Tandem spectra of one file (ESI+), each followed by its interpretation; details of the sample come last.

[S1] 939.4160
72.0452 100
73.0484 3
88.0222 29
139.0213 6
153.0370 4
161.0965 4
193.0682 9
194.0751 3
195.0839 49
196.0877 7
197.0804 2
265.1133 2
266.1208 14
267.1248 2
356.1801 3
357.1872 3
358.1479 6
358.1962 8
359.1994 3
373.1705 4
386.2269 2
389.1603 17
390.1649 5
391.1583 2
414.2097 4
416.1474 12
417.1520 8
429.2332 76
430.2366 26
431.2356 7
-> Unknown. RT 1072 s.

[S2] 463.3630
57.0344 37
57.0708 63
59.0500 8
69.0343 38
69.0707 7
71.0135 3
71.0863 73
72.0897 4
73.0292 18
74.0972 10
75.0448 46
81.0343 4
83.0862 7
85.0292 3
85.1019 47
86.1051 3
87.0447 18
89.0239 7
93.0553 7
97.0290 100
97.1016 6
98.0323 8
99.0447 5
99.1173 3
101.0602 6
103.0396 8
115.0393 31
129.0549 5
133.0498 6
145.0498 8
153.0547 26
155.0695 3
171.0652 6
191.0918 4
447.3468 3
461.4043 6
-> Likely formula C25H50O7 ([M+H]+, ion C25H51O7+). RT 1098 s.
Peak assignments: 171.0652 C8H11O4+ | 153.0547 C8H9O3+ | 145.0498 C6H9O4+ | 133.0498 C5H9O4+ | 129.0549 C6H9O3+ | 115.0393 C5H7O3+ | 103.0396 C4H7O3+ | 101.0602 C5H9O2+ | 99.0447 C5H7O2+ | 97.1016 C7H13+ | 97.0290 C5H5O2+ | 93.0553 C3H9O3+ | 89.0239 C3H5O3+ | 87.0447 C4H7O2+ | 85.1019 C6H13+ | 83.0862 C6H11+ | 75.0448 C3H7O2+ | 73.0292 C3H5O2+ | 71.0863 C5H11+ | 69.0707 C5H9+ | 69.0343 C4H5O+ | 59.0500 C3H7O+ | 57.0708 C4H9+ | 57.0344 C3H5O+
Chance of each structure for C25H50O7 [M+H]+: sacrotride A, CCCCCCC(C)CCCCCCCCCOCC(O)COC1C(O)C(O)C(O)C1O 20% | CC(C)CCCCCCCCCCCCCCOCC(O)COC1C(O)C(O)C(O)C1O 9% | CCCCCCCCCCCCCCCCCOCC(O)COC1C(O)C(O)C(O)C1O (in silico) 3% | something else 68%

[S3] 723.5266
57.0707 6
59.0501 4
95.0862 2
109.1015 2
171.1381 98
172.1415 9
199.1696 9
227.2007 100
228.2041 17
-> The ion is C38H75O12+. Another ion of the same compound would help confirm this. RT 1101 s.
Peak assignments: 227.2007 C14H27O2+ | 199.1696 C12H23O2+ | 171.1381 C10H19O2+ | 57.0707 C4H9+

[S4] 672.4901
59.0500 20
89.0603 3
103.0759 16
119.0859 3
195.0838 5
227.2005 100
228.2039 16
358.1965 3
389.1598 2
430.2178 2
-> Likely formula C33H66O12 ([M+NH4]+, ion C33H70NO12+). RT 1067 s.
Peak assignments: 227.2005 C14H27O2+ | 103.0759 C5H11O2+ | 59.0500 C3H7O+
Chance of each structure for C33H66O12 [M+NH4]+: CCCCCCCCCCCC(=O)OCCOCCOCCOCCOCCOCCOCCOCCOCCOCCOC 61% | something else 39%

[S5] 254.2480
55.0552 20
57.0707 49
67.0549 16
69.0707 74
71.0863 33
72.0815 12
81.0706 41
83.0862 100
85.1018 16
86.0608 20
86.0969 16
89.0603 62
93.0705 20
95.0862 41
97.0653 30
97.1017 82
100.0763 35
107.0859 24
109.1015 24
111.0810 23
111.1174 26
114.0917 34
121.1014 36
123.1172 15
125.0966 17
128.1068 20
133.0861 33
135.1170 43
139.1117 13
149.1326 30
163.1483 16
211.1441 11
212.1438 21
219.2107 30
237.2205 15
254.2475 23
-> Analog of FA 18:1 amide; mass difference -28.0313, -C2H4. (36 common, 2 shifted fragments) Ion C16H32NO+, neutral C16H31NO. Reads as C2H4 fewer (chain two carbons shorter). The scaffold is a hypothesis. RT 1090 s.
Peak assignments: 254.2475 precursor | 219.2107 C16H27+ | 139.1117 C9H15O+ | 135.1170 C10H15+ | 128.1068 C7H14NO+ | 125.0966 C8H13O+ | 123.1172 C9H15+ | 121.1014 C9H13+ | 114.0917 C6H12NO+ | 111.1174 C8H15+ | 111.0810 C7H11O+ | 109.1015 C8H13+ | 107.0859 C8H11+ | 100.0763 C5H10NO+ | 97.1017 C7H13+ | 97.0653 C6H9O+ | 95.0862 C7H11+ | 93.0705 C7H9+ | 86.0969 C5H12N+ | 86.0608 C4H8NO+ | 85.1018 C6H13+ | 83.0862 C6H11+ | 81.0706 C6H9+ | 72.0815 C4H10N+ | 71.0863 C5H11+ | 69.0707 C5H9+ | 67.0549 C5H7+ | 57.0707 C4H9+ | 55.0552 C4H7+

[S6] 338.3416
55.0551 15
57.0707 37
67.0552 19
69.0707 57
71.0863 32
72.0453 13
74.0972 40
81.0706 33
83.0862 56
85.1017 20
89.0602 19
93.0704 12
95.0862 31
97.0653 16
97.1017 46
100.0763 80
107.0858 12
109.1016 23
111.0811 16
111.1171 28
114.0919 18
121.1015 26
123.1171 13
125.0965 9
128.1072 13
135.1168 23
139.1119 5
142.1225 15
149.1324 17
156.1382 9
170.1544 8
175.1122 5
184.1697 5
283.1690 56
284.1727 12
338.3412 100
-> Tentative: FA 22:1 amide (C22H43NO, [M+H]+). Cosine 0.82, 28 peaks. RT 1087 s.
Peak assignments: 338.3412 precursor | 149.1324 C11H17+ | 139.1119 C9H15O+ | 135.1168 C10H15+ | 128.1072 C7H14NO+ | 125.0965 C8H13O+ | 123.1171 C9H15+ | 121.1015 C9H13+ | 114.0919 C6H12NO+ | 111.1171 C8H15+ | 111.0811 C7H11O+ | 109.1016 C8H13+ | 107.0858 C8H11+ | 100.0763 C5H10NO+ | 97.1017 C7H13+ | 97.0653 C6H9O+ | 95.0862 C7H11+ | 93.0704 C7H9+ | 85.1017 C6H13+ | 83.0862 C6H11+ | 81.0706 C6H9+ | 71.0863 C5H11+ | 69.0707 C5H9+ | 67.0552 C5H7+ | 57.0707 C4H9+ | 55.0551 C4H7+

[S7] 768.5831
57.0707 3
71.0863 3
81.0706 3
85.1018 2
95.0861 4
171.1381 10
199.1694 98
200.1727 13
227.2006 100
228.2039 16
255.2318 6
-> Likely formula C40H78O12 ([M+NH4]+, ion C40H82NO12+). Likely class: Glycerolipids. RT 1100 s.
Peak assignments: 255.2318 C16H31O2+ | 227.2006 C14H27O2+ | 199.1694 C12H23O2+ | 171.1381 C10H19O2+
Chance of each structure for C40H78O12 [M+NH4]+: CCCCCCCCCCCC(=O)OCCOCCOCCOCCOCCOCCOCCOCCOCCOC(=O)CCCCCCCCC 44% | CCCCCCCCCCCCCC(=O)OCCOCCOCCOCCOCCOCCOCCOCCOCCOC(=O)CCCCCCC (in silico) 8% | something else 48%

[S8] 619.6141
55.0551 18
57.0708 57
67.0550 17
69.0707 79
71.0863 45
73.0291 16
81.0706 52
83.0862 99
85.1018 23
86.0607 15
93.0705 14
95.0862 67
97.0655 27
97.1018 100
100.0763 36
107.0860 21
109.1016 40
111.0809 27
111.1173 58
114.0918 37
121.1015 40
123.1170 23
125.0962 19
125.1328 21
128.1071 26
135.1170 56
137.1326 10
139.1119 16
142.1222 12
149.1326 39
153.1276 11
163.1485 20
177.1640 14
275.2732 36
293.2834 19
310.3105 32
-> The ion is C40H79N2O2+. RT 1100 s.
Peak assignments: 310.3105 C20H40NO+ | 275.2732 C20H35+ | 177.1640 C13H21+ | 163.1485 C12H19+ | 153.1276 C10H17O+ | 149.1326 C11H17+ | 142.1222 C8H16NO+ | 139.1119 C9H15O+ | 137.1326 C10H17+ | 135.1170 C10H15+ | 128.1071 C7H14NO+ | 125.1328 C9H17+ | 125.0962 C8H13O+ | 123.1170 C9H15+ | 121.1015 C9H13+ | 114.0918 C6H12NO+ | 111.1173 C8H15+ | 111.0809 C7H11O+ | 109.1016 C8H13+ | 107.0860 C8H11+ | 100.0763 C5H10NO+ | 97.1018 C7H13+ | 97.0655 C6H9O+ | 95.0862 C7H11+ | 93.0705 C7H9+ | 86.0607 C4H8NO+ | 85.1018 C6H13+ | 83.0862 C6H11+ | 81.0706 C6H9+ | 73.0291 C3H5O2+ | 71.0863 C5H11+ | 69.0707 C5H9+ | 67.0550 C5H7+ | 57.0708 C4H9+ | 55.0551 C4H7+

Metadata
Sample origin: Theonella swinhoei
Mass spectrometer: Q Exactive
Strain: yellow chemotype
Material: whole sponge
Title: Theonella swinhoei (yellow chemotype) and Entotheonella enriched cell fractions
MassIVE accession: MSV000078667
